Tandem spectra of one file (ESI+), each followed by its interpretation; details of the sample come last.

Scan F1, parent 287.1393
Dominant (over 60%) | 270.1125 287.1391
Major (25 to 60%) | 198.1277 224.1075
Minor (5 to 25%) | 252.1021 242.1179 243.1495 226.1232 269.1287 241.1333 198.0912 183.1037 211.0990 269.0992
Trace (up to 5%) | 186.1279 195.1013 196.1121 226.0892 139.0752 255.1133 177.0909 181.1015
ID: Ion C16H19N2O3+, likely [M+H]+ of C16H18N2O3; structure open. Estimated probability 0.91. Retention 257 s.
Peak assignments: 198.0912 C13H12NO+ (loss of C3H7NO2) | 198.1277 C14H16N+ (loss of C2H3NO3) | 224.1075 C15H14NO+ (loss of CH5NO2) | 226.1232 C15H16NO+ (loss of CH3NO2) | 241.1333 C15H17N2O+ (loss of CH2O2) | 242.1179 C15H16NO2+ (loss of CH3NO) | 243.1495 C15H19N2O+ (loss of CO2) | 252.1021 C16H14NO2+ (loss of H2O + NH3) | 269.1287 C16H17N2O2+ (loss of H2O) | 270.1125 C16H16NO3+ (loss of NH3) | 287.1391 C16H19N2O3+ (precursor)

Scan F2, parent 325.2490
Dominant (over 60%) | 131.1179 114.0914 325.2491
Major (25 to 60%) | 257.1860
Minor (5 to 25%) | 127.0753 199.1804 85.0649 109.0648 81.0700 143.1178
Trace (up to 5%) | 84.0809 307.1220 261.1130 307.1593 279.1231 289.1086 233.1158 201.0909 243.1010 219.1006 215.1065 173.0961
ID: The ion is C18H33N2O3+. Estimated probability 1.00. Retention 261 s.
Peak assignments: 81.0700 C6H9+ | 84.0809 C5H10N+ | 85.0649 C5H9O+ | 109.0648 C7H9O+ | 114.0914 C6H12NO+ | 127.0753 C7H11O2+ | 131.1179 C6H15N2O+ | 143.1178 C7H15N2O+ | 199.1804 C11H23N2O+ | 257.1860 C13H25N2O3+ (loss of C5H8) | 325.2491 C18H33N2O3+ (precursor)

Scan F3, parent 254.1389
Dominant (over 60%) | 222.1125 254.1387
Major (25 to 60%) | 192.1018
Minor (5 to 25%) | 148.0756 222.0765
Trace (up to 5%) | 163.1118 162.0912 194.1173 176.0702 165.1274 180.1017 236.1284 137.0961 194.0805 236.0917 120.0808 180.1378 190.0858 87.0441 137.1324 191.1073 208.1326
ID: Ion C13H20NO4+, likely [M+H]+ of C13H19NO4; structure open. Estimated probability 0.94. Retention 262 s.
Peak assignments: 148.0756 C9H10NO+ | 162.0912 C10H12NO+ (loss of C3H8O3) | 163.1118 C11H15O+ (loss of C2H5NO3) | 192.1018 C11H14NO2+ (loss of C2H6O2) | 222.1125 C12H16NO3+ (loss of CH4O) | 254.1387 C13H20NO4+ (precursor)

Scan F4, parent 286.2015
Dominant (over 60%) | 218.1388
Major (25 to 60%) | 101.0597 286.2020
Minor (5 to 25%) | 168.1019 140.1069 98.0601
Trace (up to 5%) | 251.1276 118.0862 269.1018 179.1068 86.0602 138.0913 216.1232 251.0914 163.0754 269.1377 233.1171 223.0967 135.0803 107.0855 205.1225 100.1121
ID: The ion is C15H28NO4+. Estimated probability 0.96. Retention 263 s.
Peak assignments: 98.0601 C5H8NO+ | 101.0597 C5H9O2+ | 118.0862 C5H12NO2+ | 140.1069 C8H14NO+ | 168.1019 C9H14NO2+ | 218.1388 C10H20NO4+ (loss of C5H8) | 286.2020 C15H28NO4+ (precursor)

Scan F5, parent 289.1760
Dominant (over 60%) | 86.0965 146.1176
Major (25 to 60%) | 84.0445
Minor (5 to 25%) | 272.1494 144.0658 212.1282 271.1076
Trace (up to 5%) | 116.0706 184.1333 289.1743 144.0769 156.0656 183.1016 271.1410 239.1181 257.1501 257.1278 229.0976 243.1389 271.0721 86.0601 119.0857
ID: Ion C13H25N2O5+, likely [M+H]+ of C13H24N2O5; structure open. Likely class: Carboxylic acids and derivatives. Estimated probability 1.00. Retention 263 s.
Peak assignments: 84.0445 C4H6NO+ | 86.0965 C5H12N+ | 144.0658 C6H10NO3+ | 146.1176 C7H16NO2+ | 212.1282 C11H18NO3+ (loss of C2H7NO2) | 272.1494 C13H22NO5+ (loss of NH3) | 289.1743 C13H25N2O5+ (precursor)
Structure candidates for C13H24N2O5 [M+H]+, most likely first: COC(=O)C(N)CCC(=O)NC(CC(C)C)C(=O)OC (in silico), p=0.13 | other, p=0.87

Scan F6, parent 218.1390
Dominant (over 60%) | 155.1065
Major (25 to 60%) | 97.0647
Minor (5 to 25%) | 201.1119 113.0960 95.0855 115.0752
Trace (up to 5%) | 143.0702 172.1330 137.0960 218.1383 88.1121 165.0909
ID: The ion is C10H20NO4+. Estimated probability 1.00. Retention 264 s.
Peak assignments: 95.0855 C7H11+ | 97.0647 C6H9O+ | 113.0960 C7H13O+ | 115.0752 C6H11O2+ | 143.0702 C7H11O3+ (loss of C3H9NO) | 155.1065 C9H15O2+ (loss of CH5NO2) | 201.1119 C10H17O4+ (loss of NH3) | 218.1383 C10H20NO4+ (precursor)

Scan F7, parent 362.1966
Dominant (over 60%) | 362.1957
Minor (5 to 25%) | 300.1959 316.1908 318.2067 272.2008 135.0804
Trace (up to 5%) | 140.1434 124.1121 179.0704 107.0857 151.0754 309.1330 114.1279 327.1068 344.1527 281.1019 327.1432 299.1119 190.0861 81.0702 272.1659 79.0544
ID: Ion C20H28NO5+, likely [M+H]+ of C20H27NO5; structure open. Estimated probability 0.72. Retention 265 s.
Peak assignments: 81.0702 C6H9+ | 107.0857 C8H11+ | 114.1279 C7H16N+ | 124.1121 C8H14N+ | 135.0804 C9H11O+ | 140.1434 C9H18N+ | 151.0754 C9H11O2+ | 179.0704 C10H11O3+ | 190.0861 C11H12NO2+ | 272.2008 C18H26NO+ (loss of C2H2O4) | 300.1959 C19H26NO2+ (loss of CH2O3) | 316.1908 C19H26NO3+ (loss of CH2O2) | 318.2067 C19H28NO3+ (loss of CO2) | 362.1957 C20H28NO5+ (precursor)

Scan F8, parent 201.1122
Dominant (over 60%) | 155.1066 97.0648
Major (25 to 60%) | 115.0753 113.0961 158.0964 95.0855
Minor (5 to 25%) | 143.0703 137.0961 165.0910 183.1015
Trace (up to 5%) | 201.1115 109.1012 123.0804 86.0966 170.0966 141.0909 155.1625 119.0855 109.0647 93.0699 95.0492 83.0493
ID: The ion is C10H17O4+. Possibly formed in the source. Estimated probability 0.99. Retention 265 s.
Peak assignments: 95.0855 C7H11+ | 97.0648 C6H9O+ | 109.1012 C8H13+ (loss of C2H4O4) | 113.0961 C7H13O+ (loss of C3H4O3) | 115.0753 C6H11O2+ (loss of C4H6O2) | 123.0804 C8H11O+ (loss of C2H6O3) | 137.0961 C9H13O+ (loss of CH2O2 + H2O) | 143.0703 C7H11O3+ (loss of C3H6O) | 155.1066 C9H15O2+ (loss of CH2O2) | 165.0910 C10H13O2+ (loss of 2 H2O) | 183.1015 C10H15O3+ (loss of H2O) | 201.1115 C10H17O4+ (precursor)

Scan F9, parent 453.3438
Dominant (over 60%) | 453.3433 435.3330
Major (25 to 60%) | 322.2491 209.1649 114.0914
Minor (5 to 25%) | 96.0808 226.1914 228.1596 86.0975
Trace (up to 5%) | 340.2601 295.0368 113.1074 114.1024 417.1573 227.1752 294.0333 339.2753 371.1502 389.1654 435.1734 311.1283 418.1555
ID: The ion is C24H45N4O4+. Likely class: Lactams. Estimated probability 0.99. Retention 267 s.
Peak assignments: 96.0808 C6H10N+ | 113.1074 C6H13N2+ | 114.0914 C6H12NO+ | 114.1024 C5H12N3+ | 209.1649 C12H21N2O+ | 226.1914 C12H24N3O+ | 227.1752 C12H23N2O2+ | 228.1596 C12H22NO3+ | 322.2491 C18H32N3O2+ | 339.2753 C18H35N4O2+ | 340.2601 C18H34N3O3+ | 435.3330 C24H43N4O3+ (loss of H2O) | 453.3433 C24H45N4O4+ (precursor)

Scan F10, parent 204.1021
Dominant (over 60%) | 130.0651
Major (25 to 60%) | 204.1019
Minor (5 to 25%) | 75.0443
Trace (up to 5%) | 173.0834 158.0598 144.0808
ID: The ion is C12H14NO2+. Estimated probability 0.99. Retention 267 s.
Peak assignments: 75.0443 C3H7O2+ | 130.0651 C9H8N+ (loss of C3H6O2) | 204.1019 C12H14NO2+ (precursor)

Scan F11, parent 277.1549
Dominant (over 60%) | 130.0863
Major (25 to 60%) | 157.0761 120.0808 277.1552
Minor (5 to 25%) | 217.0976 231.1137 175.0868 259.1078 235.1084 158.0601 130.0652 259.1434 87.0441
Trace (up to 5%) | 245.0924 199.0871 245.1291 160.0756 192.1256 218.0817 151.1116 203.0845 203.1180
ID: Ion C15H21N2O3+, likely [M+H]+ of C15H20N2O3; structure open. Estimated probability 0.80. Retention 267 s.
Peak assignments: 87.0441 C4H7O2+ | 120.0808 C8H10N+ | 130.0652 C9H8N+ | 130.0863 C6H12NO2+ | 157.0761 C10H9N2+ | 158.0601 C10H8NO+ | 175.0868 C10H11N2O+ | 217.0976 C12H13N2O2+ (loss of C3H8O) | 235.1084 C12H15N2O3+ (loss of C3H6) | 259.1434 C15H19N2O2+ (loss of H2O) | 277.1552 C15H21N2O3+ (precursor)

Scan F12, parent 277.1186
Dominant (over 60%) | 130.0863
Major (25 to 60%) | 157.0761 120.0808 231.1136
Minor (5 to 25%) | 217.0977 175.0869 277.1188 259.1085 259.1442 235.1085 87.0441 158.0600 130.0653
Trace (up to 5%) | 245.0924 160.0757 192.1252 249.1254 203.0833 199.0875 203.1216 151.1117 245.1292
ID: Ion C14H17N2O4+, likely [M+H]+ of C14H16N2O4; structure open. Estimated probability 0.77. Retention 268 s.
Peak assignments: 87.0441 C4H7O2+ | 120.0808 C8H10N+ | 130.0653 C9H8N+ | 130.0863 C6H12NO2+ | 157.0761 C10H9N2+ | 158.0600 C10H8NO+ | 175.0869 C10H11N2O+ | 217.0977 C12H13N2O2+ (loss of C2H4O2) | 231.1136 C13H15N2O2+ (loss of CH2O2) | 235.1085 C12H15N2O3+ (loss of C2H2O) | 245.0924 C13H13N2O3+ (loss of CH4O) | 259.1085 C14H15N2O3+ (loss of H2O) | 277.1188 C14H17N2O4+ (precursor)

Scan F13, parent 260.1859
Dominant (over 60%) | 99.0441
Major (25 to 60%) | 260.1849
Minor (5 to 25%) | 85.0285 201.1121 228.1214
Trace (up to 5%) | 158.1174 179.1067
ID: The ion is C13H26NO4+. Estimated probability 1.00. Retention 268 s.
Peak assignments: 85.0285 C4H5O2+ | 99.0441 C5H7O2+ | 201.1121 C10H17O4+ (loss of C3H9N) | 260.1849 C13H26NO4+ (precursor)

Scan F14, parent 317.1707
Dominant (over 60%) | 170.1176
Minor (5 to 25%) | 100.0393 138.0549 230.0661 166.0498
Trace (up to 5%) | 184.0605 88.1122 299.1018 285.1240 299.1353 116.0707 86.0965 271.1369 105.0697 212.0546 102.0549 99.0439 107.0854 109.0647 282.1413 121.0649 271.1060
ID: Ion C14H25N2O6+, likely [M+H]+ of C14H24N2O6; structure open. Estimated probability 0.99. Retention 268 s.
Peak assignments: 100.0393 C4H6NO2+ | 138.0549 C7H8NO2+ | 166.0498 C8H8NO3+ | 170.1176 C9H16NO2+ | 184.0605 C8H10NO4+ | 230.0661 C9H12NO6+ (loss of C5H13N)

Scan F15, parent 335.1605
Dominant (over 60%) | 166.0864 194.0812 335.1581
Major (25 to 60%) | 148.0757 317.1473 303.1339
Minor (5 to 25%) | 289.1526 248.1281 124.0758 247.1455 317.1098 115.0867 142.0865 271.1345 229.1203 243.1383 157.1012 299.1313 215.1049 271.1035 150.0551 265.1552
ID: Tentative composition C17H23N2O5+. Estimated probability 0.83. Retention 271 s.
Peak assignments: 115.0867 C5H11N2O+ | 124.0758 C7H10NO+ | 142.0865 C7H12NO2+ | 148.0757 C9H10NO+ | 150.0551 C8H8NO2+ | 157.1012 C12H13+ | 166.0864 C9H12NO2+ | 194.0812 C10H12NO3+ | 243.1383 C16H19O2+ (loss of CH4N2O3) | 248.1281 C14H18NO3+ (loss of C3H5NO2) | 265.1552 C14H21N2O3+ (loss of C3H2O2) | 303.1339 C16H19N2O4+ (loss of CH4O) | 335.1581 C17H23N2O5+ (precursor)

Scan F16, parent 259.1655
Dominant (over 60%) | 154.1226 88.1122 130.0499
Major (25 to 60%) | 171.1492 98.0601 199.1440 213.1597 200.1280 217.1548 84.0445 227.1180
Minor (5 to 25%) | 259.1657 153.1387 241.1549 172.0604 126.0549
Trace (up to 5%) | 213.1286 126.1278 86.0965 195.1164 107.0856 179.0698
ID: Ion C12H23N2O4+, likely [M+H]+ of C12H22N2O4; structure open. Estimated probability 0.98. Retention 271 s.
Peak assignments: 84.0445 C4H6NO+ | 88.1122 C5H14N+ | 98.0601 C5H8NO+ | 126.0549 C6H8NO2+ | 130.0499 C5H8NO3+ | 153.1387 C9H17N2+ | 154.1226 C9H16NO+ | 171.1492 C9H19N2O+ (loss of C3H4O3) | 172.0604 C7H10NO4+ (loss of C5H13N) | 199.1440 C10H19N2O2+ (loss of C2H4O2) | 200.1280 C10H18NO3+ (loss of C2H5NO) | 213.1597 C11H21N2O2+ (loss of CH2O2) | 217.1548 C10H21N2O3+ (loss of C2H2O) | 241.1549 C12H21N2O3+ (loss of H2O) | 259.1657 C12H23N2O4+ (precursor)
Structure candidates for C12H22N2O4 [M+H]+, most likely first: CCCCCNC(=O)CCC(NC(C)=O)C(=O)O (in silico), p=0.09 | CC(=O)NC(CCC(=O)NCCC(C)C)C(=O)O (in silico), p=0.04 | other, p=0.87

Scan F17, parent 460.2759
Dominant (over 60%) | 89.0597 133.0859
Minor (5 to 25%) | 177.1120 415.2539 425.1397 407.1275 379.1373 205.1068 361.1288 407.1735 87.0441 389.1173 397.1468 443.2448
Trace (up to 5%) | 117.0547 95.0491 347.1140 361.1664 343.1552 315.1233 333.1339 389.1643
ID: Ion C19H42NO11+, likely [M+NH4]+ of C19H38O11; structure open. Estimated probability 0.92. Retention 272 s.
Peak assignments: 87.0441 C4H7O2+ | 89.0597 C4H9O2+ | 95.0491 C6H7O+ | 117.0547 C5H9O3+ | 133.0859 C6H13O3+ | 177.1120 C8H17O4+ | 205.1068 C9H17O5+ | 415.2539 C18H39O10+ (loss of CH3NO)
Structure candidates for C19H38O11 [M+NH4]+, most likely first: O=C(O)CCOCCOCCOCCOCCOCCOCCOCCOCCO, p=0.11 | O=COCCOCCOCCOCCOCCOCCOCCOCCOCCO (in silico), p=0.10 | other, p=0.79

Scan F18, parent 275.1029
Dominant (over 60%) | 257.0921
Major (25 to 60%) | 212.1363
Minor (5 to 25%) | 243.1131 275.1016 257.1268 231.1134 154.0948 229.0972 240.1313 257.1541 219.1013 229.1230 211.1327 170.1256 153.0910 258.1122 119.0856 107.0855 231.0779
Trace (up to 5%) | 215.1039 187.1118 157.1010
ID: The ion is C14H15N2O4+. Estimated probability 0.96. Retention 273 s.
Peak assignments: 107.0855 C8H11+ | 119.0856 C9H11+ | 157.1010 C12H13+ | 187.1118 C13H15O+ (loss of CN2O3) | 219.1013 C13H15O3+ (loss of CN2O) | 229.0972 C13H13N2O2+ (loss of CH2O2) | 231.1134 C13H15N2O2+ (loss of CO2) | 257.0921 C14H13N2O3+ (loss of H2O) | 275.1016 C14H15N2O4+ (precursor)

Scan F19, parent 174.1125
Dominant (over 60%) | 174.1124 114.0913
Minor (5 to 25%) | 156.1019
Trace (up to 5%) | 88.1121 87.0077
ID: Ion C8H16NO3+, likely [M+H]+ of C8H15NO3; structure open. Estimated probability 0.97. Retention 274 s.
Peak assignments: 88.1121 C5H14N+ (loss of C3H2O3) | 114.0913 C6H12NO+ (loss of C2H4O2) | 156.1019 C8H14NO2+ (loss of H2O) | 174.1124 C8H16NO3+ (precursor)
Structure candidates for C8H15NO3 [M+H]+, most likely first: 3-(3-methylbutylamino)-3-oxopropanoic acid, CC(C)CCNC(=O)CC(=O)O, p=0.12 | 3-oxo-3-(pentylamino)propanoic acid, CCCCCNC(=O)CC(=O)O, p=0.05 | other, p=0.83

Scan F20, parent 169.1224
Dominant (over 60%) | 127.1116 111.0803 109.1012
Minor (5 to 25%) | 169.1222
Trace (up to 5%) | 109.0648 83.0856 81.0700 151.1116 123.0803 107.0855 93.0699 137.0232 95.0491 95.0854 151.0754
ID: The ion is C10H17O2+. Estimated probability 1.00. Retention 274 s.
Peak assignments: 109.1012 C8H13+ (loss of C2H4O2) | 111.0803 C7H11O+ (loss of C3H6O) | 127.1116 C8H15O+ (loss of C2H2O) | 169.1222 C10H17O2+ (precursor)

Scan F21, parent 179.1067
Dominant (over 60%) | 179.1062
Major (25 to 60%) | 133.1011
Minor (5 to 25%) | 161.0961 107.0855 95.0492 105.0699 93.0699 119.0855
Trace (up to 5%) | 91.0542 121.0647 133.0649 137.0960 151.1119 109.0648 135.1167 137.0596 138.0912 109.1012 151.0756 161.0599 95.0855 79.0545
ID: The ion is C11H15O2+. Estimated probability 1.00. Retention 275 s.
Peak assignments: 79.0545 C6H7+ | 91.0542 C7H7+ (loss of C4H8O2) | 93.0699 C7H9+ (loss of C4H6O2) | 95.0492 C6H7O+ (loss of C5H8O) | 95.0855 C7H11+ (loss of C4H4O2) | 105.0699 C8H9+ (loss of C3H6O2) | 107.0855 C8H11+ (loss of C3H4O2) | 109.0648 C7H9O+ (loss of C4H6O) | 109.1012 C8H13+ (loss of C3H2O2) | 119.0855 C9H11+ (loss of C2H4O2) | 121.0647 C8H9O+ (loss of C3H6O) | 133.0649 C9H9O+ (loss of C2H6O) | 133.1011 C10H13+ (loss of CH2O2) | 135.1167 C10H15+ (loss of CO2) | 137.0596 C8H9O2+ (loss of C3H6) | 137.0960 C9H13O+ (loss of C2H2O) | 151.0756 C9H11O2+ (loss of C2H4) | 151.1119 C10H15O+ (loss of CO) | 161.0961 C11H13O+ (loss of H2O) | 179.1062 C11H15O2+ (precursor)

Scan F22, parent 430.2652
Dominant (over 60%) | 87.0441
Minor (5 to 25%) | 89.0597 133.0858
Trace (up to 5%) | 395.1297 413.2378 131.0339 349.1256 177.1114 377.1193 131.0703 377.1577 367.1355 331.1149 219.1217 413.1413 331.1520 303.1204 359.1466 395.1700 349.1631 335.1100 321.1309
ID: Ion C18H40NO10+, likely [M+NH4]+ of C18H36O10; structure open. Estimated probability 0.95. Retention 275 s.
Peak assignments: 87.0441 C4H7O2+ | 89.0597 C4H9O2+ | 133.0858 C6H13O3+
Structure candidates for C18H36O10 [M+NH4]+, most likely first: CC(=O)OCCOCCOCCOCCOCCOCCOCCOCCO (in silico), p=0.09 | COC(=O)CCOCCOCCOCCOCCOCCOCCOCCO, p=0.03 | other, p=0.88

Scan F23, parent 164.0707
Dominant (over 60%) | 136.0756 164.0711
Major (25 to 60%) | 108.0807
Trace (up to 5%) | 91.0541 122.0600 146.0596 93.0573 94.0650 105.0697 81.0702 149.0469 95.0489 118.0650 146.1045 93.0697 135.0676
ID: The ion is C9H10NO2+. Estimated probability 0.99. Retention 276 s.
Peak assignments: 108.0807 C7H10N+ (loss of C2O2) | 136.0756 C8H10NO+ (loss of CO) | 164.0711 C9H10NO2+ (precursor)

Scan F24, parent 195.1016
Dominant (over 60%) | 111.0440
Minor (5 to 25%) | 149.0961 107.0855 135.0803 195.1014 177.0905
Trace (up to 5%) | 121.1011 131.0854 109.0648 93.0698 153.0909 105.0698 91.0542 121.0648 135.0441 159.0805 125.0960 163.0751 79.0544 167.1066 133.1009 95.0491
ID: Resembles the [M+H]+ spectrum of a known compound (C=CCc1cc(OC)c(O)cc1C, m/z 179.1067); the precursor differs by +O. So [M+H]+ of C11H14O3. The scaffold is a hypothesis. Retention 276 s.
Peak assignments: 91.0542 C7H7+ | 93.0698 C7H9+ | 95.0491 C6H7O+ | 105.0698 C8H9+ (loss of C3H6O3) | 107.0855 C8H11+ (loss of C3H4O3) | 109.0648 C7H9O+ (loss of C4H6O2) | 111.0440 C6H7O2+ (loss of C5H8O) | 121.0648 C8H9O+ (loss of C3H6O2) | 121.1011 C9H13+ (loss of C2H2O3) | 125.0960 C8H13O+ (loss of C3H2O2) | 133.1009 C10H13+ (loss of CH2O3) | 135.0803 C9H11O+ (loss of C2H4O2) | 149.0961 C10H13O+ (loss of CH2O2) | 153.0909 C9H13O2+ (loss of C2H2O) | 159.0805 C11H11O+ (loss of 2 H2O) | 167.1066 C10H15O2+ (loss of CO) | 177.0905 C11H13O2+ (loss of H2O) | 195.1014 C11H15O3+ (precursor)

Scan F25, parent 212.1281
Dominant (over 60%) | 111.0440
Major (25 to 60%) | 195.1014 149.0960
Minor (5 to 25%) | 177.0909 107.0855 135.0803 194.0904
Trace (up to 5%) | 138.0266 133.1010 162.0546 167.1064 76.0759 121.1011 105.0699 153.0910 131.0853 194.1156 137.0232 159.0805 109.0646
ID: Ion C11H18NO3+, likely [M+NH4]+ of C11H14O3; structure open. Estimated probability 0.96. Retention 277 s.
Peak assignments: 107.0855 C8H11+ | 111.0440 C6H7O2+ | 135.0803 C9H11O+ (loss of C2H7NO2) | 149.0960 C10H13O+ (loss of CH5NO2) | 177.0909 C11H13O2+ (loss of H2O + NH3) | 195.1014 C11H15O3+ (loss of NH3)

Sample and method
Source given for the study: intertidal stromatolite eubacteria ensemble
MS platform: Q Exactive
Preparation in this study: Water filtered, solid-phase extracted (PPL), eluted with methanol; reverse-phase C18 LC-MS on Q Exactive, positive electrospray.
This injection: setting: marine water; site: S9; method: C18 reverse phase, positive ESI, Q Exactive; material: pool water (dissolved organic matter)
Dataset: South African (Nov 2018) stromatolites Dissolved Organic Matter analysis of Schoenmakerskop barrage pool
